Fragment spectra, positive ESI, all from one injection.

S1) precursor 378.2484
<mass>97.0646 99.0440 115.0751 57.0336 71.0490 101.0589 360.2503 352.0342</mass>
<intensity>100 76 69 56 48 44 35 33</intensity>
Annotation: Composition C18H36NO7+; not identified further. Estimated probability 0.90. Eluted at 118 s. CE 30.
Assigned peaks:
115.0751: C6H11O2+
101.0589: C5H9O2+
99.0440: C5H7O2+
97.0646: C6H9O+
71.0490: C4H7O+
57.0336: C3H5O+

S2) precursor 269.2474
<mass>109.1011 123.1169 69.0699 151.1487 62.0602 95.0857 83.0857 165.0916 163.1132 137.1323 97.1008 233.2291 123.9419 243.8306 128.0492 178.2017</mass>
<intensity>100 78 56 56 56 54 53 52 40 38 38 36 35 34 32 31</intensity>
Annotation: Composition C17H33O2+; not identified further. Estimated probability 0.93. Eluted at 118 s. CE 30.
Assigned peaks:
151.1487: C11H19+
137.1323: C10H17+
123.1169: C9H15+
109.1011: C8H13+
97.1008: C7H13+
95.0857: C7H11+
83.0857: C6H11+
69.0699: C5H9+

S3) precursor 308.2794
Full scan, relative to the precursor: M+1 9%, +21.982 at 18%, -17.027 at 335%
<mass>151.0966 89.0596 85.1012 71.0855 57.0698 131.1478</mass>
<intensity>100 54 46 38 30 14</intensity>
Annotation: C16H38NO4+; most likely C16H34O4 as [M+NH4]+. No structure assigned. Estimated probability 0.94. Eluted at 119 s. CE 30.
Assigned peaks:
151.0966: C6H15O4+
85.1012: C6H13+
71.0855: C5H11+
57.0698: C4H9+
Candidates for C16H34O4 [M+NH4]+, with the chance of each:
2-[2-(2-decoxyethoxy)ethoxy]ethanol, CCCCCCCCCCOCCOCCOCCO (49%)
2-[2-[2-(8-methylnonoxy)ethoxy]ethoxy]ethanol, CC(C)CCCCCCCOCCOCCOCCO (14%)
2-[2-[2-(3-methylnonoxy)ethoxy]ethoxy]ethanol, CCCCCCC(C)CCOCCOCCOCCO (6%)
2-[2-[2-(7-methylnonoxy)ethoxy]ethoxy]ethanol, CCC(C)CCCCCCOCCOCCOCCO (4%)
other (27%)

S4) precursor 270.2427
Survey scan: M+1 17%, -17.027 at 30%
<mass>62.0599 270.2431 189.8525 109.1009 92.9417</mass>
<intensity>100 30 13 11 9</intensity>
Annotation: Composition C16H32NO2+; not identified further. Estimated probability 0.98. Eluted at 119 s. CE 30.
Assigned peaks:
270.2431: precursor
109.1009: C8H13+
62.0599: C2H8NO+

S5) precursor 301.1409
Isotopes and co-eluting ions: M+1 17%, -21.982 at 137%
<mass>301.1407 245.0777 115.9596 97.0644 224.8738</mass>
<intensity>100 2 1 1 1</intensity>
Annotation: Composition C16H22NaO4+; not identified further. Estimated probability 0.92. Eluted at 120 s. CE 30.
Assigned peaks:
301.1407: precursor
245.0777: C12H14NaO4+ (loss of C4H8)
97.0644: C6H9O+

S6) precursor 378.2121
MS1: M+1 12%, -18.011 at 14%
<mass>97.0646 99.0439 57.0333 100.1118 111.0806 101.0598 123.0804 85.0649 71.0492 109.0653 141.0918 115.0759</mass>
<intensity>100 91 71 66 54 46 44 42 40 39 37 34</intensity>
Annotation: Composition C17H32NO8+; not identified further. Estimated probability 0.98. Eluted at 120 s. CE 30.
Assigned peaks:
123.0804: C8H11O+
115.0759: C6H11O2+
111.0806: C7H11O+
109.0653: C7H9O+
101.0598: C5H9O2+
99.0439: C5H7O2+
97.0646: C6H9O+
85.0649: C5H9O+
71.0492: C4H7O+
57.0333: C3H5O+

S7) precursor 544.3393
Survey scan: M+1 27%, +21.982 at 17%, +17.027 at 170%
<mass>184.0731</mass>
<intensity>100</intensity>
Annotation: Composition C28H51NO7P+; not identified further. Estimated probability 0.95. Eluted at 120 s. CE 30.
Assigned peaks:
184.0731: C5H15NO4P+

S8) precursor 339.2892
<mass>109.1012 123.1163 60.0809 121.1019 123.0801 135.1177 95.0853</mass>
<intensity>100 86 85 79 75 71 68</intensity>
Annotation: Composition C21H39O3+; not identified further. Possibly formed in the source. Estimated probability 0.92. Eluted at 121 s. CE 30.
Assigned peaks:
123.1163: C9H15+
123.0801: C8H11O+
121.1019: C9H13+
109.1012: C8H13+
95.0853: C7H11+

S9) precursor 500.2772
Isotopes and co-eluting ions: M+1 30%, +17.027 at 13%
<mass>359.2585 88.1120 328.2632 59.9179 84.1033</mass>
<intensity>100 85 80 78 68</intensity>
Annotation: Level 3: LPE 20:5 | C25H42NO7P | [M+H]+. Eluted at 121 s. CE 30.
Assigned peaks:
359.2585: C23H35O3+
328.2632: C22H34NO+
88.1120: C5H14N+

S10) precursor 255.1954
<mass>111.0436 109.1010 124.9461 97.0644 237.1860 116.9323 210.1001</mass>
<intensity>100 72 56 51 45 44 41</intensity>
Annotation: Composition C15H27O3+; not identified further. Estimated probability 0.96. Eluted at 122 s. CE 30.
Assigned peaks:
111.0436: C6H7O2+
109.1010: C8H13+
97.0644: C6H9O+

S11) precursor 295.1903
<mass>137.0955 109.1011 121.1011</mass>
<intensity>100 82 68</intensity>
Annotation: Composition C17H27O4+; not identified further. Estimated probability 0.99. Eluted at 122 s. CE 30.
Assigned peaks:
137.0955: C9H13O+
121.1011: C9H13+
109.1011: C8H13+

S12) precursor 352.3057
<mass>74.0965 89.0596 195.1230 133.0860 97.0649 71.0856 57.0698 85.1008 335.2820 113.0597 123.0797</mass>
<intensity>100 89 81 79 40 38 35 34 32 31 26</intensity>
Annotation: Composition C18H42NO5+; not identified further. Estimated probability 0.99. Eluted at 123 s. CE 30.
Assigned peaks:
195.1230: C8H19O5+
123.0797: C8H11O+
113.0597: C6H9O2+
97.0649: C6H9O+
85.1008: C6H13+
71.0856: C5H11+
57.0698: C4H9+

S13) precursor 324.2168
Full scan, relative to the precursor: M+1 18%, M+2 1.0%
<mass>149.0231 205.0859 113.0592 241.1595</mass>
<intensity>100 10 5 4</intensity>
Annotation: Composition C18H30NO4+; not identified further. Estimated probability 0.98. Eluted at 124 s. CE 30.
Assigned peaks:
149.0231: C8H5O3+
113.0592: C6H9O2+

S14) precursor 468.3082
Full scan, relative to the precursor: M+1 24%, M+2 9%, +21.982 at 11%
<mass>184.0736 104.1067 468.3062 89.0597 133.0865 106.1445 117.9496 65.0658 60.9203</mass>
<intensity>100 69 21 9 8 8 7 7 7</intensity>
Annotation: LPC 14:0, C22H46NO7P, [M+H]+; lysophosphatidylcholine by its class-specific fragments. Eluted at 124 s. CE 30.
Assigned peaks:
468.3062: precursor
184.0736: C5H15NO4P+
133.0865: C6H13O3+
104.1067: C5H14NO+
89.0597: C4H9O2+

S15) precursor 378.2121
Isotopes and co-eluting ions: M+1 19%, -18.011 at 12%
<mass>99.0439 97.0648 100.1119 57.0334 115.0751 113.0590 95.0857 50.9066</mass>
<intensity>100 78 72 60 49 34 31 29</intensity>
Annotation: Ion formula probably C17H32NO8+. Estimated probability 0.70. Eluted at 126 s. CE 30.
Assigned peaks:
115.0751: C6H11O2+
113.0590: C6H9O2+
100.1119: C6H14N+
99.0439: C5H7O2+
97.0648: C6H9O+
95.0857: C7H11+
57.0334: C3H5O+

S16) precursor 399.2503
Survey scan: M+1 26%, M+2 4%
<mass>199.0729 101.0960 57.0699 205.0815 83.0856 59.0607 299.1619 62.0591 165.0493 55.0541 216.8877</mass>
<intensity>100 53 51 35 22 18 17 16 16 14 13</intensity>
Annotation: [M+H]+ of C18H39O7P: Tri(butoxyethyl)phosphate, CCCCOCCOP(=O)(OCCOCCCC)OCCOCCCC. Estimated probability 0.92. Eluted at 126 s. CE 30.
Assigned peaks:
299.1619: C12H28O6P+ (*OP(=O)(OCCOCCCC)OCCOCCCC)
199.0729: C6H16O5P+
101.0960: C6H13O+ (*CCOCCCC)
83.0856: C6H11+
57.0699: C4H9+ (*CCCC)
55.0541: C4H7+
Candidates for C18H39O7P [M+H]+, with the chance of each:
Tri(butoxyethyl)phosphate, CCCCOCCOP(=O)(OCCOCCCC)OCCOCCCC (92%)
other (8%)

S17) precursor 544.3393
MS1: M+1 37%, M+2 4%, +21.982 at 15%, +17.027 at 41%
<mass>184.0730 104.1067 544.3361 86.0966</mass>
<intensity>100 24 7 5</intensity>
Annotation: LPC 20:4, C28H50NO7P, [M+H]+; lysophosphatidylcholine by its class-specific fragments. Eluted at 126 s. CE 30.
Assigned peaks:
544.3361: precursor
184.0730: C5H15NO4P+
104.1067: C5H14NO+
86.0966: C5H12N+

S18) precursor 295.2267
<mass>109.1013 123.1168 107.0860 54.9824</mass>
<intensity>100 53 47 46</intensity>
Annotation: Composition C18H31O3+; not identified further. Estimated probability 0.96. Eluted at 126 s. CE 30.
Assigned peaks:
123.1168: C9H15+
109.1013: C8H13+
107.0860: C8H11+

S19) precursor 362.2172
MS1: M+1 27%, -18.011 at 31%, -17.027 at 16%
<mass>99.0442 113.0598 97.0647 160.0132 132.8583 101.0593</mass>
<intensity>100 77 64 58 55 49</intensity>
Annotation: Composition C17H32NO7+; not identified further. Estimated probability 0.97. Eluted at 129 s. CE 30.
Assigned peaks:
113.0598: C6H9O2+
101.0593: C5H9O2+
99.0442: C5H7O2+
97.0647: C6H9O+
Candidates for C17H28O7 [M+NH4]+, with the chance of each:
[6-oxo-6-(2-prop-2-enoyloxyethoxy)hexyl] 6-hydroxyhexanoate, C=CC(=O)OCCOC(=O)CCCCCOC(=O)CCCCCO (11%)
C=CC(=O)OCCCOC(C1COC(C)(C)O1)C1COC(C)(C)O1 (4%)
other (85%)

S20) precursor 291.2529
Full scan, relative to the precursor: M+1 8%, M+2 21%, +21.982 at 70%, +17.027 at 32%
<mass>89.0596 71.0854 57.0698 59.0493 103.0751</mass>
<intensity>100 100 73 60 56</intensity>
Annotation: C16H35O4+; most likely C16H34O4 as [M+H]+. No structure assigned. Estimated probability 0.95. Eluted at 130 s. CE 30.
Assigned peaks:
103.0751: C5H11O2+
71.0854: C5H11+
59.0493: C3H7O+
57.0698: C4H9+

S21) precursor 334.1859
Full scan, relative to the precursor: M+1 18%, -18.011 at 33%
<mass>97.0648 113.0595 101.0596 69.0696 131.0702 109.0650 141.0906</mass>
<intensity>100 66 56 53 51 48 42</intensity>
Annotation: Composition C15H28NO7+; not identified further. Estimated probability 0.97. Eluted at 130 s. CE 30.
Assigned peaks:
141.0906: C8H13O2+
131.0702: C6H11O3+
113.0595: C6H9O2+
109.0650: C7H9O+
101.0596: C5H9O2+
97.0648: C6H9O+
69.0696: C5H9+

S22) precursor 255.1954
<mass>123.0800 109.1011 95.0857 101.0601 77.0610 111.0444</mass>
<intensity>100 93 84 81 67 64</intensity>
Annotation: Composition C15H27O3+; not identified further. Estimated probability 0.94. Eluted at 131 s. CE 30.
Assigned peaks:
123.0800: C8H11O+
111.0444: C6H7O2+
109.1011: C8H13+
101.0601: C5H9O2+
95.0857: C7H11+
Candidates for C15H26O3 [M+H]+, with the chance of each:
CCC(C)(O)C(=O)OCC1CCC2CC1C2(C)C (8%)
CC1CCC(C(C)C)C2(C1)OCCC(CC=O)O2 (4%)
CC(=O)C1C(C)(C)CC2(CC1(C)C)OCCCO2 (3%)
other (85%)

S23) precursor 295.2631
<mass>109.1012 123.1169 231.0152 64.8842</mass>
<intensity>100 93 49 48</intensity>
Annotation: Composition C19H35O2+; not identified further. Estimated probability 0.96. Eluted at 131 s. CE 30.
Assigned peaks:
123.1169: C9H15+
109.1012: C8H13+

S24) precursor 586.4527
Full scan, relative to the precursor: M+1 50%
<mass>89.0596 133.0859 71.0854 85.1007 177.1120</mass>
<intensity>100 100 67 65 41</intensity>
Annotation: C29H64NO10+; most likely C29H60O10 as [M+NH4]+. No structure assigned. Estimated probability 0.96. Eluted at 131 s. CE 30.
Assigned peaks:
177.1120: C8H17O4+
133.0859: C6H13O3+
89.0596: C4H9O2+
85.1007: C6H13+
71.0854: C5H11+
Candidates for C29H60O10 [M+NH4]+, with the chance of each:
CCCCCCCCCCCOCCOCCOCCOCCOCCOCCOCCOCCOCCO (50%)
other (50%)

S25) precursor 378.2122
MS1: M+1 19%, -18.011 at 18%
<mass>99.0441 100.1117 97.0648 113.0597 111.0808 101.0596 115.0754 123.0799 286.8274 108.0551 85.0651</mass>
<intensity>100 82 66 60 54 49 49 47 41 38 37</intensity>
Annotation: Composition C17H32NO8+; not identified further. Estimated probability 0.98. Eluted at 132 s. CE 30.
Assigned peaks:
123.0799: C8H11O+
115.0754: C6H11O2+
113.0597: C6H9O2+
111.0808: C7H11O+
101.0596: C5H9O2+
99.0441: C5H7O2+
97.0648: C6H9O+
85.0651: C5H9O+

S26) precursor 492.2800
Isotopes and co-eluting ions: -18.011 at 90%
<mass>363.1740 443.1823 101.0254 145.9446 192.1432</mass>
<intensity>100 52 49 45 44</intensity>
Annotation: No confident match or formula. Eluted at 133 s. CE 30.

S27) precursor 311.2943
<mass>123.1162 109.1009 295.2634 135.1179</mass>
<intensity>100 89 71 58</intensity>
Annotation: Composition C20H39O2+; not identified further. Estimated probability 0.99. Eluted at 134 s. CE 30.
Assigned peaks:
295.2634: C19H35O2+ (loss of CH4)
123.1162: C9H15+
109.1009: C8H13+

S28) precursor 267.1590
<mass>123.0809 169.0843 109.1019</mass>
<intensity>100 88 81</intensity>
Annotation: Composition C15H23O4+; not identified further. Estimated probability 0.90. Eluted at 135 s. CE 30.
Assigned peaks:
123.0809: C8H11O+
109.1019: C8H13+

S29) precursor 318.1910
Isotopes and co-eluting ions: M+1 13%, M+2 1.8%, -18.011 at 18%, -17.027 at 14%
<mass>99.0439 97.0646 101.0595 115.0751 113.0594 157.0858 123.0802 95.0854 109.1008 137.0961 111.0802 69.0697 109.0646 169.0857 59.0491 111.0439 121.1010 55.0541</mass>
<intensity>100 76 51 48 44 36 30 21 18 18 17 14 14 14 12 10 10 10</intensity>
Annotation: Composition C15H28NO6+; not identified further. Estimated probability 0.94. Eluted at 137 s. CE 30.
Assigned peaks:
169.0857: C9H13O3+
157.0858: C8H13O3+
137.0961: C9H13O+
123.0802: C8H11O+
121.1010: C9H13+
115.0751: C6H11O2+
113.0594: C6H9O2+
111.0802: C7H11O+
111.0439: C6H7O2+
109.1008: C8H13+
109.0646: C7H9O+
101.0595: C5H9O2+
99.0439: C5H7O2+
97.0646: C6H9O+
95.0854: C7H11+
69.0697: C5H9+
59.0491: C3H7O+
55.0541: C4H7+

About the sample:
Sample origin: Caenorhabditis elegans
Instrument: Thermo Orbitrap ID-X Tribrid
Study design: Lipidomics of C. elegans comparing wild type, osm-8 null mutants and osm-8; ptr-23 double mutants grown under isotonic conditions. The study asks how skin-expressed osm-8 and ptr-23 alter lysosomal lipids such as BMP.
Sample metadata: time: day 1 adult; material: whole worms (day 1 adults); medium: NGM plates with OP50, 51 mM NaCl; genotype: osm-8(dr170) mutant; method: positive mode lipidomics, C18
Dataset: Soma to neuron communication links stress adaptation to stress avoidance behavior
